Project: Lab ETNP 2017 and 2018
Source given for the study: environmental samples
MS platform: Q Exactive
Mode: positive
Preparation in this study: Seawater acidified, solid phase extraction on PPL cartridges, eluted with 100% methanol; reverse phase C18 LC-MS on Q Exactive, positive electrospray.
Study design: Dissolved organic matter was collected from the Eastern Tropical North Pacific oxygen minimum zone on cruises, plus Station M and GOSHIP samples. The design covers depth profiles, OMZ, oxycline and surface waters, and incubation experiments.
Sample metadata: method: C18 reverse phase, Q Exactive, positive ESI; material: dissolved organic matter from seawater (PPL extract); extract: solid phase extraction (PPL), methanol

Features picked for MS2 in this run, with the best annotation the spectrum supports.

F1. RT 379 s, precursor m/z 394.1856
313.143 <41> = C19H21O4+
313.179 <24>
331.154 <45> = C19H23O5+
341.138 <38> = C20H21O5+
341.176 <31>
359.149 <97> = C20H23O6+
359.187 <43>
377.160 <100> = C20H25O7+
377.198 <27>
394.187 <42> = C20H28NO7+ (precursor)
Annotation: C20H28NO7+; most likely C20H24O7 as [M+NH4]+. No structure assigned. Confidence 0.97.

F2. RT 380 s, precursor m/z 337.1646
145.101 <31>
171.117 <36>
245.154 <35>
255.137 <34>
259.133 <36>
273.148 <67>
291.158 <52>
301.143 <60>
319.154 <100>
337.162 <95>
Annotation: Unknown.

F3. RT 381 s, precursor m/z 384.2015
145.101 <37> = C11H13+
257.154 <23> = C17H21O2+
285.148 <49> = C18H21O3+
303.159 <64> = C18H23O4+
307.154 <24> = C17H23O5+
321.169 <44> = C18H25O5+
331.154 <52> = C19H23O5+
349.165 <100> = C19H25O6+
367.135 <24>
367.176 <53> = C19H27O7+
Annotation: C19H30NO7+; most likely C19H26O7 as [M+NH4]+. No structure assigned. Confidence 0.96.

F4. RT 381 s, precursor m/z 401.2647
100.112 <29> = C6H14N+
111.044 <12> = C6H7O2+
114.091 <15> = C6H12NO+
128.070 <12> = C6H10NO2+
182.154 <30> = C11H20NO+
210.149 <100> = C12H20NO2+
242.175 <37> = C13H24NO3+
259.201 <14> = C13H27N2O3+
337.213 <28> = C18H29N2O4+
369.239 <38> = C19H33N2O5+
Annotation: C20H37N2O6+; most likely C20H36N2O6 as [M+H]+. No structure assigned. Class: Fatty Acyls. Confidence 0.97.
Possible structures for C20H36N2O6 [M+H]+ (probability): 0.24 COC(=O)CCCCC(=O)NCCCCCCNC(=O)CCCCC(=O)OC | 0.03 O=C(O)CCCCCC(=O)NCCCCCCNC(=O)CCCCCC(=O)O | 0.73 other

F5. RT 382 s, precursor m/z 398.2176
299.164 <40> = C19H23O3+
303.159 <32> = C18H23O4+
317.175 <62> = C19H25O4+
327.159 <32> = C20H23O4+
335.148 <42> = C18H23O6+
345.170 <76> = C20H25O5+
363.143 <83>
363.181 <100> = C20H27O6+
381.148 <61>
381.198 <47>
Annotation: C20H32NO7+; most likely C20H28O7 as [M+NH4]+. No structure assigned. Confidence 0.97.

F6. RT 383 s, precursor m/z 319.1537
159.117 <20> = C12H15+
171.117 <29> = C13H15+
227.143 <25> = C16H19O+
231.137 <21>
255.138 <30> = C17H19O2+
273.148 <39> = C17H21O3+
283.133 <20> = C18H19O3+
301.143 <57> = C18H21O4+
301.179 <27>
319.154 <100> = C18H23O5+ (precursor)
Annotation: The ion is C18H23O5+. May be an in-source fragment. Confidence 1.00.

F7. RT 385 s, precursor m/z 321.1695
159.117 <19> = C12H15+
197.133 <17> = C15H17+
215.143 <19> = C15H19O+
257.153 <43> = C17H21O2+
261.148 <30> = C16H21O3+
275.164 <28> = C17H23O3+
285.148 <29> = C18H21O3+
303.124 <21>
303.159 <67> = C18H23O4+
321.169 <100> = C18H25O5+ (precursor)
Annotation: The ion is C18H25O5+. Confidence 1.00.

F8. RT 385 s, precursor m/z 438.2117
311.164 <23> = C20H23O3+
339.158 <32> = C21H23O4+
343.154 <25> = C20H23O5+
357.170 <49> = C21H25O5+
375.180 <39> = C21H27O6+
385.160 <41>
385.210 <25> = C19H31NO7+•
403.173 <100> = C22H27O7+
421.188 <63>
438.216 <26> = C22H32NO8+ (precursor)
Annotation: The ion is C22H32NO8+. Confidence 1.00.

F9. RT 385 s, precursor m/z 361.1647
83.049 <13> = C5H7O+
255.138 <16> = C17H19O2+
269.153 <18> = C18H21O2+
297.148 <22> = C19H21O3+
301.143 <13> = C18H21O4+
315.158 <20> = C19H23O4+
325.144 <16> = C20H21O4+
343.154 <47> = C20H23O5+
343.192 <20>
361.164 <100> = C20H25O6+ (precursor)
Annotation: The ion is C20H25O6+. Confidence 1.00.

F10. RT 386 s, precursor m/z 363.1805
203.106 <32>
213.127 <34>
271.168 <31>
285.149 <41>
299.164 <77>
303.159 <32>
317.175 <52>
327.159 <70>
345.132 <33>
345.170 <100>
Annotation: No confident match or formula.

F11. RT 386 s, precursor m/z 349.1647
243.138 <32> = C16H19O2+
257.154 <33> = C17H21O2+
271.133 <29> = C17H19O3+
285.148 <55> = C18H21O3+
303.158 <44> = C18H23O4+
313.143 <39> = C19H21O4+
313.180 <26>
331.154 <71> = C19H23O5+
331.190 <30>
349.165 <100> = C19H25O6+ (precursor)
Annotation: The ion is C19H25O6+. Confidence 1.00.

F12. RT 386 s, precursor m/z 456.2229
173.096 <30> = C12H13O+
357.169 <41> = C21H25O5+
361.164 <44> = C20H25O6+
375.181 <51> = C21H27O6+
393.192 <30> = C21H29O7+
403.171 <62>
421.186 <100> = C22H29O8+
438.264 <45>
439.196 <33> = C22H31O9+
447.346 <31>
Annotation: The ion is C22H34NO9+. Confidence 1.00.

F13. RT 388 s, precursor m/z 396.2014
269.153 <20> = C18H21O2+
297.148 <20> = C19H21O3+
301.143 <17> = C18H21O4+
315.159 <47> = C19H23O4+
319.154 <20> = C18H23O5+
333.169 <46> = C19H25O5+
343.154 <40> = C20H23O5+
361.165 <100> = C20H25O6+
379.176 <85> = C20H27O7+
396.203 <23> = C20H30NO7+ (precursor)
Annotation: C20H30NO7+; most likely C20H26O7 as [M+NH4]+. No structure assigned. Confidence 0.98.

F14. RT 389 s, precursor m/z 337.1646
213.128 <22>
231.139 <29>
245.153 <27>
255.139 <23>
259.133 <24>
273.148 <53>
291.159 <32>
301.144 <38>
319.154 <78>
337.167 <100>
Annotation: No confident match or formula.

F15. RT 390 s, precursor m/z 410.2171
311.164 <26> = C20H23O3+
329.138 <26> = C19H21O5+
329.174 <50> = C20H25O4+
347.149 <33> = C19H23O6+
347.179 <26>
357.170 <65> = C21H25O5+
375.142 <54>
375.181 <100> = C21H27O6+
393.146 <60>
393.199 <58>
Annotation: C21H32NO7+; most likely C21H28O7 as [M+NH4]+. No structure assigned. Confidence 0.95.

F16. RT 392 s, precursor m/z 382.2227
273.149 <19> = C17H21O3+
301.143 <32> = C18H21O4+
301.179 <25> = C19H25O3+
319.154 <41> = C18H23O5+
329.138 <24>
329.175 <34> = C20H25O4+
347.148 <71>
347.186 <100> = C20H27O5+
365.159 <64>
365.197 <24> = C20H29O6+
Annotation: C20H32NO6+; most likely C20H28O6 as [M+NH4]+. No structure assigned. Confidence 0.98.

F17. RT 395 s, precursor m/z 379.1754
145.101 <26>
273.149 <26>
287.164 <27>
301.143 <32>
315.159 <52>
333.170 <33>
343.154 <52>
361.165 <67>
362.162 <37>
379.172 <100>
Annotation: Not annotated.

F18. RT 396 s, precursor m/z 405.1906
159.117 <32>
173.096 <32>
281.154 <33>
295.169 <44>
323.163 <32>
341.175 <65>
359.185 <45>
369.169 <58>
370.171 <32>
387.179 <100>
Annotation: Unknown.

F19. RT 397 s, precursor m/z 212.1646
81.070 <25> = C6H9+
83.086 <29> = C6H11+
93.070 <23> = C7H9+
107.085 <18> = C8H11+
121.101 <13> = C9H13+
149.132 <57> = C11H17+
166.159 <76> = C11H20N+
167.143 <19> = C11H19O+
184.170 <14> = C11H22NO+
212.164 <100> = C12H22NO2+ (precursor)
Annotation: The ion is C12H22NO2+. Confidence 1.00.

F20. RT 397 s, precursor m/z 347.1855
213.128 <30> = C15H17O+
241.122 <28> = C16H17O2+
269.153 <26> = C18H21O2+
283.169 <47> = C19H23O2+
301.143 <32> = C18H21O4+
301.179 <43> = C19H25O3+
311.163 <43> = C20H23O3+
329.139 <38>
329.174 <78> = C20H25O4+
347.186 <100> = C20H27O5+ (precursor)
Annotation: The ion is C20H27O5+. Confidence 1.00.
